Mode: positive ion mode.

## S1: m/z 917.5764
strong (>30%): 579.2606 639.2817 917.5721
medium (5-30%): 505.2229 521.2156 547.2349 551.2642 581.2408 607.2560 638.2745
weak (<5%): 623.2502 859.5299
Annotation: No annotation. RT = 13.1 min

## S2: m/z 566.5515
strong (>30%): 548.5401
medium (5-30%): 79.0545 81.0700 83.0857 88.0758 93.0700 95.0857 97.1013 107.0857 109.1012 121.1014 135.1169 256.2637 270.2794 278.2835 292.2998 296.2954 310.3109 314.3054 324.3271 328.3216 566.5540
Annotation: Lipid Cer 36:1;O2 (C36H71NO3, [M+H]+); chains and positions are not fixed. RT = 12.3 min.
Peaks: 566.5540 C36H72NO3+ (precursor) | 548.5401 C36H70NO2+ (loss of H2O) | 328.3216 C20H42NO2+ | 324.3271 C21H42NO+ | 314.3054 C19H40NO2+ | 310.3109 C20H40NO+ | 296.2954 C19H38NO+ | 292.2998 C20H38N+ | 278.2835 C19H36N+ | 270.2794 C17H36NO+ | 256.2637 C16H34NO+ | 135.1169 C10H15+ | 121.1014 C9H13+ | 109.1012 C8H13+ | 107.0857 C8H11+ | 97.1013 C7H13+ | 95.0857 C7H11+ | 93.0700 C7H9+ | 88.0758 C4H10NO+ | 83.0857 C6H11+ | 81.0700 C6H9+ | 79.0545 C6H7+

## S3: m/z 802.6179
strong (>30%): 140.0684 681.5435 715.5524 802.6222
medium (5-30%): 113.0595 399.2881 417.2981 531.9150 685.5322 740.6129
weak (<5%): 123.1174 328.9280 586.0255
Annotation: Not annotated. RT = 13.3 min

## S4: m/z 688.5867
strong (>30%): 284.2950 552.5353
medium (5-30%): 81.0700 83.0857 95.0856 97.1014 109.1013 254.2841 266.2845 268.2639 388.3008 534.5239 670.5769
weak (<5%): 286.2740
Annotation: The ion is C43H78NO5+. RT = 12.5 min.
Peaks: 670.5769 C43H76NO4+ (loss of H2O) | 552.5353 C35H70NO3+ | 534.5239 C35H68NO2+ | 286.2740 C17H36NO2+ | 284.2950 C18H38NO+ | 268.2639 C17H34NO+ | 266.2845 C18H36N+ | 254.2841 C17H36N+ | 109.1013 C8H13+ | 97.1014 C7H13+ | 95.0856 C7H11+ | 83.0857 C6H11+ | 81.0700 C6H9+

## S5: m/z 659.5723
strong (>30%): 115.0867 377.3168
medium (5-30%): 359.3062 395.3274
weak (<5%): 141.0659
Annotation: The ion is C41H75N2O4+. This ion alone may not settle the call. RT = 12.2 min.
Peaks: 395.3274 C23H43N2O3+ | 377.3168 C23H41N2O2+ | 359.3062 C23H39N2O+ | 141.0659 C6H9N2O2+ | 115.0867 C5H11N2O+

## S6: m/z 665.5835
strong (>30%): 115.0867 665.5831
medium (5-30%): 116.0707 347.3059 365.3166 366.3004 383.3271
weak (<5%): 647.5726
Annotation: Likely formula C40H76N2O5 ([M+H]+, ion C40H77N2O5+). Likely class: Carboxylic acids and derivatives. RT = 13.7 min.
Peaks: 665.5831 C40H77N2O5+ (precursor) | 647.5726 C40H75N2O4+ (loss of H2O) | 383.3271 C22H43N2O3+ | 366.3004 C22H40NO3+ | 365.3166 C22H41N2O2+ | 347.3059 C22H39N2O+ | 116.0707 C5H10NO2+ | 115.0867 C5H11N2O+
Ranked candidates for C40H76N2O5 [M+H]+: CCCCCCCCC=CCCCCCCCC(=O)OC(CCCCCCCCCCCCCC)CC(=O)NC(CCCN)C(=O)O (in silico): 0.18 | CCCCCCCCC=CCCCCCCCC(=O)OC(CCCCCCCC)CCCCCCCC(=O)NC(CCCN)C(=O)O: 0.09 | not listed: 0.73

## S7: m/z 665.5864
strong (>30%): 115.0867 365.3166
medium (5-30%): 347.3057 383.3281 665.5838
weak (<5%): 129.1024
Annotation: Likely formula C40H76N2O5 ([M+H]+, ion C40H77N2O5+). Likely class: Carboxylic acids and derivatives. RT = 12.4 min.
Peaks: 665.5838 C40H77N2O5+ (precursor) | 383.3281 C22H43N2O3+ | 365.3166 C22H41N2O2+ | 347.3057 C22H39N2O+ | 129.1024 C6H13N2O+ | 115.0867 C5H11N2O+
Ranked candidates for C40H76N2O5 [M+H]+: CCCCCCCCC=CCCCCCCCC(=O)OC(CCCCCCCCCCCCCC)CC(=O)NC(CCCN)C(=O)O (in silico): 0.18 | CCCCCCCCC=CCCCCCCCC(=O)OC(CCCCCCCC)CCCCCCCC(=O)NC(CCCN)C(=O)O: 0.09 | not listed: 0.73

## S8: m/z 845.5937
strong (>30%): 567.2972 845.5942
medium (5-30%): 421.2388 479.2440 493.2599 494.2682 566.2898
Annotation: No confident match or formula. RT = 13.7 min

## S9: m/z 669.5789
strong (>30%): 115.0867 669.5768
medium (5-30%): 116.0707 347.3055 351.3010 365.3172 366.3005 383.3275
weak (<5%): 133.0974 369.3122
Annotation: Likely formula C39H76N2O6 ([M+H]+, ion C39H77N2O6+). Likely class: Carboxylic acids and derivatives. RT = 13.7 min.
Peaks: 669.5768 C39H77N2O6+ (precursor) | 383.3275 C22H43N2O3+ | 369.3122 C21H41N2O3+ | 366.3005 C22H40NO3+ | 365.3172 C22H41N2O2+ | 351.3010 C21H39N2O2+ | 347.3055 C22H39N2O+ | 133.0974 C5H13N2O2+ | 116.0707 C5H10NO2+ | 115.0867 C5H11N2O+
Ranked candidates for C39H76N2O6 [M+H]+: CCCCCCCCCCCCCCCC(CC(=O)NC(CCCN)C(=O)O)OC(=O)CC(O)CCCCCCCCCCCCC (in silico): 0.06 | CC(C)CCCCCCCCCCCC(O)CC(=O)OC(CCCCCCCCCCCC(C)C)CC(=O)NC(CCCN)C(=O)O (in silico): 0.04 | not listed: 0.90

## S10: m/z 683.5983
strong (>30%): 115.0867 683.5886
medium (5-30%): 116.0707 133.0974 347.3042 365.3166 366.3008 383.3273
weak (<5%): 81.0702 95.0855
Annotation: Likely formula C40H78N2O6 ([M+H]+, ion C40H79N2O6+). Likely class: Carboxylic acids and derivatives. RT = 12.3 min.
Peaks: 683.5886 C40H79N2O6+ (precursor) | 383.3273 C22H43N2O3+ | 366.3008 C22H40NO3+ | 365.3166 C22H41N2O2+ | 133.0974 C5H13N2O2+ | 116.0707 C5H10NO2+ | 115.0867 C5H11N2O+ | 95.0855 C7H11+ | 81.0702 C6H9+

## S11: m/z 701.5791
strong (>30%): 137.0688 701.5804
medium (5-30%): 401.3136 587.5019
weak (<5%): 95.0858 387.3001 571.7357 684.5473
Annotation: Likely formula C41H78N2O5 ([M+Na]+, ion C41H78N2NaO5+). Likely class: Carboxylic acids and derivatives. This ion alone may not settle the call. RT = 13.4 min.
Peaks: 701.5804 C41H78N2NaO5+ (precursor) | 401.3136 C23H42N2NaO2+ | 387.3001 C22H40N2NaO2+ | 137.0688 C5H10N2NaO+ | 95.0858 C7H11+

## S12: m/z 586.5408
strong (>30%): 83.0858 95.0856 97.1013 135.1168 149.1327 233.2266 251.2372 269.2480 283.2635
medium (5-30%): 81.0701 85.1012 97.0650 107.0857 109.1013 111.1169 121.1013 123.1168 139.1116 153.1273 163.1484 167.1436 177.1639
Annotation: Likely formula C35H68O5 ([M+NH4]+, ion C35H72NO5+). RT = 13.0 min.
Peaks: 283.2635 C18H35O2+ | 269.2480 C17H33O2+ | 251.2372 C17H31O+ | 233.2266 C17H29+ | 177.1639 C13H21+ | 167.1436 C11H19O+ | 163.1484 C12H19+ | 153.1273 C10H17O+ | 149.1327 C11H17+ | 139.1116 C9H15O+ | 135.1168 C10H15+ | 123.1168 C9H15+ | 121.1013 C9H13+ | 111.1169 C8H15+ | 109.1013 C8H13+ | 107.0857 C8H11+ | 97.1013 C7H13+ | 97.0650 C6H9O+ | 95.0856 C7H11+ | 85.1012 C6H13+ | 83.0858 C6H11+ | 81.0701 C6H9+

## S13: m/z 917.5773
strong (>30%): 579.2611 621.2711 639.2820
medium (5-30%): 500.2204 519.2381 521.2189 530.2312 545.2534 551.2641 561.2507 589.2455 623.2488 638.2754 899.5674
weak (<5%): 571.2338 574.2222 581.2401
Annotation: No confident match or formula. RT = 13.4 min

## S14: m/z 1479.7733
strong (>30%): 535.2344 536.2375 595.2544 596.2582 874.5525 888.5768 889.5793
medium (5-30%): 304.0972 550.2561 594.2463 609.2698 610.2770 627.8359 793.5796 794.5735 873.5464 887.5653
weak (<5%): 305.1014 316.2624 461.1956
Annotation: Not annotated. RT = 12.4 min

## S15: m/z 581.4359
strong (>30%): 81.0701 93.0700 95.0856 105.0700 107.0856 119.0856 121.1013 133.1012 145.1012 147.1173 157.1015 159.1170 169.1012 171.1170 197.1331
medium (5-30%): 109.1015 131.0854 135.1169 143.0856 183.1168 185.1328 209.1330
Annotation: Ion formula probably C41H57O2+. RT = 12.3 min.
Peaks: 209.1330 C16H17+ | 197.1331 C15H17+ | 185.1328 C14H17+ | 183.1168 C14H15+ | 171.1170 C13H15+ | 169.1012 C13H13+ | 159.1170 C12H15+ | 157.1015 C12H13+ | 147.1173 C11H15+ | 145.1012 C11H13+ | 143.0856 C11H11+ | 135.1169 C10H15+ | 133.1012 C10H13+ | 131.0854 C10H11+ | 121.1013 C9H13+ | 119.0856 C9H11+ | 109.1015 C8H13+ | 107.0856 C8H11+ | 105.0700 C8H9+ | 95.0856 C7H11+ | 93.0700 C7H9+ | 81.0701 C6H9+

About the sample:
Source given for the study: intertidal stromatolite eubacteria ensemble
Acquired on: Q Exactive
Preparation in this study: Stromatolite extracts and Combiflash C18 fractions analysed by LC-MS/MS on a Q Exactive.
Setting: intertidal pool
Material: stromatolite
Flag: 3
Dataset: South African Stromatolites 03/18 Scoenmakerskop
